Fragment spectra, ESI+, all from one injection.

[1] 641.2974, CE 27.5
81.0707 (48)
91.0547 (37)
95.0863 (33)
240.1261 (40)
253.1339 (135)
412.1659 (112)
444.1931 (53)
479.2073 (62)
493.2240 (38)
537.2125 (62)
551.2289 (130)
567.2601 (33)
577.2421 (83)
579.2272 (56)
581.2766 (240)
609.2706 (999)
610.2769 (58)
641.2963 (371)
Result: Assigned ions: 609.2706 C35H37N4O6+, 581.2766 C34H37N4O5+, 253.1339 C16H17N2O+. C36H41N4O7+; most likely C36H40N4O7 as [M+H]+. No structure assigned. Class: Tetrapyrroles and derivatives.
Structure candidates for C36H40N4O7 [M+H]+, most likely first: CCC1=C(C)C2=CC3=NC(=C(C)C3=CO)C=C3NC(=C(CC(=O)OC)C4=NC(=CC1=N2)C(C)=C4C(=O)OC)C(CCC(=O)OC)C3C: 0.12; C=CC1=C(C)C(=CC2=NC(=C3c4[nH]c(Cc5[nH]c(C=O)c(C)c5CC)c(C)c4C(=O)C3C(=O)OC)C(CCC(=O)OC)C2C)NC1=O: 0.08; not listed: 0.80

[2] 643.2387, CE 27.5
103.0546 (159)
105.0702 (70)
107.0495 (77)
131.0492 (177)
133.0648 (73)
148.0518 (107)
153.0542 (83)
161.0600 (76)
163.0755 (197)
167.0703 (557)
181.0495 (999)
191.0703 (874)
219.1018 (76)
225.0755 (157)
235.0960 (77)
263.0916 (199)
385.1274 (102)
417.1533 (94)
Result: Peaks explained: 191.0703 C11H11O3+, 181.0495 C9H9O4+. C33H39O13+; most likely C33H38O13 as [M+H]+. No structure assigned. Class: Furanoid lignans.

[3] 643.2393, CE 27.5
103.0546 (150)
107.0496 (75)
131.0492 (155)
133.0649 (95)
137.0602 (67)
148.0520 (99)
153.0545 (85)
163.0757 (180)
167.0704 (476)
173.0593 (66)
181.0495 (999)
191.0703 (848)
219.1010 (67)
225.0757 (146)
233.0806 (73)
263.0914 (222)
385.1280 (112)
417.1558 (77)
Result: Fragments: 191.0703 C11H11O3+, 181.0495 C9H9O4+, 167.0704 C9H11O3+. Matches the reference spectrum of HDPP-syringaresinol. Formula C33H38O13, ion [M+H]+, structure c1(C2OCC3C(c4cc(OC)c(O)c(OC)c4)OCC23)cc(OC)c(OC(CO)C(=O)c2cc(OC)c(O)c(OC)c2)c(OC)c1. Stereochemistry is not determined.

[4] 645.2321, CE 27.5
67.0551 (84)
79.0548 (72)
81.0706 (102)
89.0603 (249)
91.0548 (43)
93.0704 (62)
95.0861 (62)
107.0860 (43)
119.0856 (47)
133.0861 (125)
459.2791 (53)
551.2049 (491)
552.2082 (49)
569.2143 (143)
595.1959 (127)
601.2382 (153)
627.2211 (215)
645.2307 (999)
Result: Formula C29H33FN6O10 ([M+H]+), rings plus double bonds: 16. No structure assigned.

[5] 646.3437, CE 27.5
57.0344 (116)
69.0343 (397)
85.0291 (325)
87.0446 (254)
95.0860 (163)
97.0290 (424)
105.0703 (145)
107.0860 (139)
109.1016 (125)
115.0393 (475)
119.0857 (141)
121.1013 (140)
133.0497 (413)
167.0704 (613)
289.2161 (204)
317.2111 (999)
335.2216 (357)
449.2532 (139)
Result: Peaks explained: 317.2111 C20H29O3+, 167.0704 C9H11O3+, 115.0393 C5H7O3+, 97.0290 C5H5O2+. C31H52NO13+; most likely C31H48O13 as [M+NH4]+. No structure assigned.

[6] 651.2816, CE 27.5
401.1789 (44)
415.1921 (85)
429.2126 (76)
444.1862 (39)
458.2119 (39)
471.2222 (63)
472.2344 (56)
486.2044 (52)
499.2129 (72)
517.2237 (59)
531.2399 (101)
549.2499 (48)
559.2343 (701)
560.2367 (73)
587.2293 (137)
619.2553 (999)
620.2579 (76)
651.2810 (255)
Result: Assigned ions: 619.2553 C36H35N4O6+, 587.2293 C35H31N4O5+, 559.2343 C34H31N4O4+, 429.2126 C22H29N4O5+. C37H39N4O7+; most likely C37H38N4O7 as [M+H]+. No structure assigned. Class: Tetrapyrroles and derivatives.
Structure candidates for C37H38N4O7 [M+H]+, most likely first: Petasiphyll A, C=Cc1c(C)c2cc3nc(c4c5[nH]c(cc6nc(cc1[nH]2)C(C=O)=C6CC)c(C)c5C(=O)C4(OC)C(=O)OC)C(CCC(=O)OC)C3C: 0.13; C=Cc1c(C)c2cc3nc(c(C(=O)C(=O)OC)c4nc(cc5[nH]c(cc1[nH]2)c(C)c5CC)C(C)=C4C(=O)OC)C(CCC(=O)OC)=C3C (in silico): 0.05; not listed: 0.82

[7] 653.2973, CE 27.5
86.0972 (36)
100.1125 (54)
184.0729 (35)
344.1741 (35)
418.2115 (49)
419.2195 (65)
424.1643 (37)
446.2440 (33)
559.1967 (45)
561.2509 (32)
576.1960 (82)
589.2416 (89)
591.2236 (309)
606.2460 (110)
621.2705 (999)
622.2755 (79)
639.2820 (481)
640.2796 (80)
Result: Fragment formulas: 639.2820 C36H39N4O7+, 621.2705 C36H37N4O6+. C37H41N4O7+; most likely C37H40N4O7 as [M+H]+. No structure assigned. Class: Tetrapyrroles and derivatives.
Structure candidates for C37H40N4O7 [M+H]+, most likely first: C=Cc1c2[nH]c(c1C)C=C1N=C(C(=C(O)C(=O)OC)C3=NC(=CC4=NC(=C2)C(C)=C4CC)C(C)=C3C(=O)OC)C(CCC(=O)OC)C1C: 0.11; C=CC1=C(C)C2=NC1=Cc1[nH]c(c(CC)c1C)C=C1N=C(C(C(=O)OC)=C1C)C(C(=O)OC)=C1N=C(C2=CO)C(C)C1CCC(=O)OC: 0.06; C=CC1=C(C)C2=NC1=CC1=NC(=C(CC)C1=CO)C=C1N=C(C(CC(=O)OC)=C3NC(=C2)C(C)C3CCC(=O)OC)C(C(=O)OC)=C1C: 0.04; not listed: 0.79

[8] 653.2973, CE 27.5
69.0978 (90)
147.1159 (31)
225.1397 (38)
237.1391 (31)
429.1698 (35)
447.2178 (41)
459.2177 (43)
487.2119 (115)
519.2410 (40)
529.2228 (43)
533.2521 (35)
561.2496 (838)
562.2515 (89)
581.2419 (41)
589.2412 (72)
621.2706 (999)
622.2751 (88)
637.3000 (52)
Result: Assigned ions: 621.2706 C36H37N4O6+, 561.2496 C34H33N4O4+, 487.2119 C30H31O6+. C37H41N4O7+; most likely C37H40N4O7 as [M+H]+. No structure assigned. Class: Tetrapyrroles and derivatives.
Structure candidates for C37H40N4O7 [M+H]+, most likely first: C=Cc1c2[nH]c(c1C)C=C1N=C(C(=C(O)C(=O)OC)C3=NC(=CC4=NC(=C2)C(C)=C4CC)C(C)=C3C(=O)OC)C(CCC(=O)OC)C1C: 0.14; C=Cc1c(C)c2cc3nc(c4c5nc(cc6[nH]c(cc1[nH]2)c(C)c6CC)C(C)=C5C(=O)OC4(OC)C(=O)OC)C(CCC(=O)OC)C3C: 0.08; not listed: 0.78

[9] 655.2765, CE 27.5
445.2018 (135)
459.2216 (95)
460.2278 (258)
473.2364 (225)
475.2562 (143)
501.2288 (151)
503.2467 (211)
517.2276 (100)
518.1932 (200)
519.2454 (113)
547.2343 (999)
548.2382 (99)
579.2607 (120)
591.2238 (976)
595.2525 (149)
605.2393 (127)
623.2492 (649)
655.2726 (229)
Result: Assigned ions: 623.2492 C35H35N4O7+, 591.2238 C34H31N4O6+, 518.1932 C28H28N3O7+, 460.2278 C32H30NO2+. C36H39N4O8+; most likely C36H38N4O8 as [M+H]+. No structure assigned. Class: Tetrapyrroles and derivatives.

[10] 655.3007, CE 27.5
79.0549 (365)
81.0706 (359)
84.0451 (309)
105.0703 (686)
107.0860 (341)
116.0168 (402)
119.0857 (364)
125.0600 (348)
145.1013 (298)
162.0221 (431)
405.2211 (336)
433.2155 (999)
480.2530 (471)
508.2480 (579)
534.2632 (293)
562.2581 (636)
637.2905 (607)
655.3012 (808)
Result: Fragments: 637.2905 C36H43F2N2O4S+, 562.2581 C34H38F2NO2S+, 433.2155 C23H33N2O4S+, 119.0857 C9H11+, 116.0168 C4H6NOS+, 81.0706 C6H9+. Formula only (level 4): C36H44F2N2O5S, [M+H]+.

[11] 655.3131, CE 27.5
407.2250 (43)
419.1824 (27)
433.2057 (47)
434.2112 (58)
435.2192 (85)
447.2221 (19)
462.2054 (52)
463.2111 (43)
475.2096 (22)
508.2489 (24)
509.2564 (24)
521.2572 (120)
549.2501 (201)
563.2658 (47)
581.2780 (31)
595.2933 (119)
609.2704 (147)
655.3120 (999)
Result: Peaks explained: 609.2704 C35H37N4O6+, 595.2933 C35H39N4O5+, 563.2658 C34H35N4O4+, 549.2501 C33H33N4O4+, 435.2192 C28H27N4O+, 434.2112 C30H28NO2+. C37H43N4O7+; most likely C37H42N4O7 as [M+H]+. No structure assigned. Class: Tetrapyrroles and derivatives.

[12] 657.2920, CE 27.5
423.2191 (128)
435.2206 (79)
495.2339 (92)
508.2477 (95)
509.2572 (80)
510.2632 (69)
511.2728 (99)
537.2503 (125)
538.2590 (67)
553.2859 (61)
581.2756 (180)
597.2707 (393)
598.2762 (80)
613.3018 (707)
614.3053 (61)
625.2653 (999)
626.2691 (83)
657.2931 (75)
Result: Assigned ions: 625.2653 C35H37N4O7+, 613.3018 C35H41N4O6+, 597.2707 C34H37N4O6+, 581.2756 C34H37N4O5+. C36H41N4O8+; most likely C36H40N4O8 as [M+H]+. No structure assigned. Class: Tetrapyrroles and derivatives.

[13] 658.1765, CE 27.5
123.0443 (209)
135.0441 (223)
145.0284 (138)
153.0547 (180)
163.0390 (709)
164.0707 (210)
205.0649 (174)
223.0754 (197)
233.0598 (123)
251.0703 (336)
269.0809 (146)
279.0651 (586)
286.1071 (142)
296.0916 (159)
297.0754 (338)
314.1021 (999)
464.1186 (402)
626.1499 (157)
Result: Assigned ions: 464.1186 C21H22NO11+, 314.1021 C17H16NO5+, 297.0754 C17H13O5+, 279.0651 C17H11O4+, 251.0703 C16H11O3+, 163.0390 C9H7O3+. C31H32NO15+; most likely C31H31NO15 as [M+H]+. No structure assigned.

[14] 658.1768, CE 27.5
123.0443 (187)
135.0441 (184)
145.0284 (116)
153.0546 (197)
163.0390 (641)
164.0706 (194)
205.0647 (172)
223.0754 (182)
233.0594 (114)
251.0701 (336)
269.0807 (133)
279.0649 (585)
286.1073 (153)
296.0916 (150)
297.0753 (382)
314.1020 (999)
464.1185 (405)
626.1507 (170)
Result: Fragments: 464.1185 C21H22NO11+, 314.1020 C17H16NO5+, 279.0649 C17H11O4+, 163.0390 C9H7O3+. C31H32NO15+; most likely C31H31NO15 as [M+H]+. No structure assigned.

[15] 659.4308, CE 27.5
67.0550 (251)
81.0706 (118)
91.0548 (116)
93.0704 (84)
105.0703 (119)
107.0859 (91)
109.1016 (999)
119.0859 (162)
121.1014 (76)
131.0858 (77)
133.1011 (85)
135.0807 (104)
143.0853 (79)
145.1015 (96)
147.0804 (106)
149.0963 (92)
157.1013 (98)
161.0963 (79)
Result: Peaks explained: 119.0859 C9H11+, 109.1016 C8H13+, 67.0550 C5H7+. [M+H]+ of Fucoxanthin (C42H58O6); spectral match. CC(=O)OC1CC(C)(C)C(=C=CC(C)=CC=CC(C)=CC=CC=C(C)C=CC=C(C)C(=O)CC23OC2(C)CC(O)CC3(C)C)C(C)(O)C1. Belongs to Prenol lipids.

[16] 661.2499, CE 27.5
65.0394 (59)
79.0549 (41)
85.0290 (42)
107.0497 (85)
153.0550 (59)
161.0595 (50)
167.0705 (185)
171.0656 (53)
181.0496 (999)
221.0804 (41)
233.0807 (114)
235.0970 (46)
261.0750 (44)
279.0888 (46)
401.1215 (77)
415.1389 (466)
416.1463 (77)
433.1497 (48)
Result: Main product ions: 415.1389 C22H23O8+, 233.0807 C13H13O4+, 181.0496 C9H9O4+, 167.0705 C9H11O3+. C33H41O14+; most likely C33H40O14 as [M+H]+. No structure assigned. Class: Furanoid lignans.

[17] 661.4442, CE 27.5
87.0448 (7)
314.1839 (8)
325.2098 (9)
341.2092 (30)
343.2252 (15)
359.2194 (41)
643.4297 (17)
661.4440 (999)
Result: Assigned ions: 359.2194 C20H32NaO4+, 343.2252 C20H32NaO3+, 341.2092 C20H30NaO3+, 87.0448 C4H7O2+. Ion formula C40H62NaO6+; adduct and structure open.
Structure candidates for C40H62O6 [M+Na]+, most likely first: C=C1CCC2C(C)(C)CCCC2(C)C1CC=C(C=O)CC(O)OC1CC(CC2C(O)(CO)CCC3C(C)(C)CCCC32C)=C1C=O (in silico): 0.12; C=CC(=C)C1(O)CC2C(C)(CCC3(O)C(C)(C)CCCC23C)OC(O)(C(=C)C=C)CC2C(C)(CCC3(O)C(C)(C)C=CCC23C)O1 (in silico): 0.03; not listed: 0.85

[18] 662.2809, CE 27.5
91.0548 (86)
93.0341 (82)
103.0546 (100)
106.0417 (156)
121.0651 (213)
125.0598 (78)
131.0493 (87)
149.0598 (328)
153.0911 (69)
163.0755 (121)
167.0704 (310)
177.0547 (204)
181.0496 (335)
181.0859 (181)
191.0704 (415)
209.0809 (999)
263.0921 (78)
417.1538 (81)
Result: Main product ions: 209.0809 C11H13O4+, 191.0704 C11H11O3+, 181.0496 C9H9O4+, 149.0598 C9H9O2+. C33H44NO13+; most likely C33H40O13 as [M+NH4]+. No structure assigned.

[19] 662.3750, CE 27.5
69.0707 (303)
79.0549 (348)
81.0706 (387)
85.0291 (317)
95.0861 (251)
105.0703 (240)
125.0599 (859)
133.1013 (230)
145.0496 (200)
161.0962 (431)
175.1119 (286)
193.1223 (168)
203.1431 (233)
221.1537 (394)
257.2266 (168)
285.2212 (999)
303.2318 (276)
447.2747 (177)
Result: Assigned ions: 285.2212 C20H29O+, 125.0599 C7H9O2+. C32H56NO13+; most likely C32H52O13 as [M+NH4]+. No structure assigned.

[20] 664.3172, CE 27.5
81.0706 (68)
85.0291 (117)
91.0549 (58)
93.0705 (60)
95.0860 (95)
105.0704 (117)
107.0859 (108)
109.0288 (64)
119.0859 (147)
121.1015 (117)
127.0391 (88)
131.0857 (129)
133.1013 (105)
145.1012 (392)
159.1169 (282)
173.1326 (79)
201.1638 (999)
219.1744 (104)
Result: Assigned ions: 201.1638 C15H21+, 159.1169 C12H15+, 145.1012 C11H13+. C30H50NO15+; most likely C30H46O15 as [M+NH4]+. No structure assigned. Class: Prenol lipids.

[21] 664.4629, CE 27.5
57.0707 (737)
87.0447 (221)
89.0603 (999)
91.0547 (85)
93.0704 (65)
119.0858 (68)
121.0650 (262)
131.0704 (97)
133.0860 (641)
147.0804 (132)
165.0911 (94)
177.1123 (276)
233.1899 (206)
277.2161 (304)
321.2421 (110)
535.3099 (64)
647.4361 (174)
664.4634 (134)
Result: Fragments: 277.2161 C18H29O2+, 133.0860 C6H13O3+, 89.0603 C4H9O2+, 57.0707 C4H9+. C34H66NO11+; most likely C34H62O11 as [M+NH4]+. No structure assigned. Class: Benzene and substituted derivatives.
Structure candidates for C34H62O11 [M+NH4]+, most likely first: Oxtoxynol-10, CC(C)(C)CC(C)(C)c1ccc(OCCOCCOCCOCCOCCOCCOCCOCCOCCOCCO)cc1: 0.48; CCCCCCCCc1ccc(OCCOCCOCCOCCOCCOCCOCCOCCOCCOCCO)cc1: 0.10; not listed: 0.42

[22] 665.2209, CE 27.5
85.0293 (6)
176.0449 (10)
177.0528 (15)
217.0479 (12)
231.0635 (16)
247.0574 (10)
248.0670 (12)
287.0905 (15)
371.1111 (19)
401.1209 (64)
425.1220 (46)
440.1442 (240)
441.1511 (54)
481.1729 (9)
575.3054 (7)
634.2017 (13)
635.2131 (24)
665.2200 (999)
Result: Assigned ions: 425.1220 C21H22NaO8+, 401.1209 C19H22NaO8+, 371.1111 C18H20NaO7+, 231.0635 C11H12NaO4+, 217.0479 C10H10NaO4+, 177.0528 C8H10NaO3+. C33H38NaO13+; most likely C33H38O13 as [M+Na]+. No structure assigned. Class: Furanoid lignans.
Structure candidates for C33H38O13 [M+Na]+, most likely first: HDPP-syringaresinol, COc1cc(C(=O)C(CO)Oc2c(OC)cc(C3OCC4C(c5cc(OC)c(O)c(OC)c5)OCC34)cc2OC)cc(OC)c1O (in silico): 0.23; not listed: 0.77

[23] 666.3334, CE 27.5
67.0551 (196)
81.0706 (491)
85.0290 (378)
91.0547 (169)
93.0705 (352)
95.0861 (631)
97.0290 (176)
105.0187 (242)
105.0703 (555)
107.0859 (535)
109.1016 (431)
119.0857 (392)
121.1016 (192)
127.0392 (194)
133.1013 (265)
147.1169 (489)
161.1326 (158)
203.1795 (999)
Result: Fragment formulas: 203.1795 C15H23+, 95.0861 C7H11+. C30H52NO15+; most likely C30H48O15 as [M+NH4]+. No structure assigned.

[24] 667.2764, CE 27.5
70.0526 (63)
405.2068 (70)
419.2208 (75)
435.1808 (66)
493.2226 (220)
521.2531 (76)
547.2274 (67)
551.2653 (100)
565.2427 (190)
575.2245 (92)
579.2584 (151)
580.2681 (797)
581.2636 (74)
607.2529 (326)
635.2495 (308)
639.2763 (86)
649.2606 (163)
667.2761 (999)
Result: Peaks explained: 635.2495 C36H35N4O7+, 581.2636 C35H37N2O6+. C37H39N4O8+; most likely C37H38N4O8 as [M+H]+. No structure assigned.

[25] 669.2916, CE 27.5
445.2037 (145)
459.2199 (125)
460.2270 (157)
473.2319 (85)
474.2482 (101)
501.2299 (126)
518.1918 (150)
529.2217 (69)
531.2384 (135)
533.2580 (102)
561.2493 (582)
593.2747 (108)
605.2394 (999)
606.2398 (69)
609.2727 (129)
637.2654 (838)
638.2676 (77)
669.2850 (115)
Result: Main product ions: 637.2654 C36H37N4O7+, 605.2394 C35H33N4O6+, 518.1918 C28H28N3O7+, 460.2270 C32H30NO2+. C37H41N4O8+; most likely C37H40N4O8 as [M+H]+. No structure assigned.

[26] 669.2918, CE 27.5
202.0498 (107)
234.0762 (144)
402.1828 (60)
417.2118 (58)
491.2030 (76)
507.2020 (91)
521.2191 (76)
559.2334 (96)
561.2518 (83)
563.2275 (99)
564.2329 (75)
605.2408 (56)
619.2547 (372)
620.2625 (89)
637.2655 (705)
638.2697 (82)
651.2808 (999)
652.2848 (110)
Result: Main product ions: 651.2808 C37H39N4O7+, 637.2655 C36H37N4O7+, 619.2547 C36H35N4O6+, 234.0762 C12H12NO4+. C37H41N4O8+; most likely C37H40N4O8 as [M+H]+. No structure assigned. Class: Tetrapyrroles and derivatives.
Structure candidates for C37H40N4O8 [M+H]+, most likely first: C=Cc1c(C)c2cc3nc(c4c5nc(cc6[nH]c(cc1[nH]2)c(C)c6CC)C(C)=C5C(=O)OC4(O)C(=O)OC)C(CCC(=O)OCCO)C3C: 0.10; not listed: 0.90

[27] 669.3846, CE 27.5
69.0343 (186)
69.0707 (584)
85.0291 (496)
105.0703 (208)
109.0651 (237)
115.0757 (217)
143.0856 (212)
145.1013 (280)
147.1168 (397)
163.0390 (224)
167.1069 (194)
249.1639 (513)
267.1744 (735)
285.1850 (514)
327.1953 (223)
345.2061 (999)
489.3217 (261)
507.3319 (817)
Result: Main product ions: 507.3319 C29H47O7+, 345.2061 C21H29O4+, 267.1744 C19H23O+, 69.0707 C5H9+. C35H57O12+; most likely C35H56O12 as [M+H]+. No structure assigned. Class: Steroids and steroid derivatives.

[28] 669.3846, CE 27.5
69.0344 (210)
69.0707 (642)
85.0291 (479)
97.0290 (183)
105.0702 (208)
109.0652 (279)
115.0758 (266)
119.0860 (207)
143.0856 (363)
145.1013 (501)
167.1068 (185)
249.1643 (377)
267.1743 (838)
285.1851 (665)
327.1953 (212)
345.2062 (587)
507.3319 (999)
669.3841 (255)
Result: Peaks explained: 507.3319 C29H47O7+, 345.2062 C21H29O4+, 285.1851 C19H25O2+, 267.1743 C19H23O+, 145.1013 C11H13+, 69.0707 C5H9+. C35H57O12+; most likely C35H56O12 as [M+H]+. No structure assigned. Class: Steroids and steroid derivatives.

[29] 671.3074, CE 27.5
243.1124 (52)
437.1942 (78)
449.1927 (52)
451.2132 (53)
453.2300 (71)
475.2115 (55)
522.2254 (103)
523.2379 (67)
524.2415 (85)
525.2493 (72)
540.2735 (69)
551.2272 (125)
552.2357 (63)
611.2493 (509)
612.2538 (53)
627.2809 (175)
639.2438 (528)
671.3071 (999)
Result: Unassigned.

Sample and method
Study organism: Sagittaria trifolia
Acquired on: Q Exactive
Dataset: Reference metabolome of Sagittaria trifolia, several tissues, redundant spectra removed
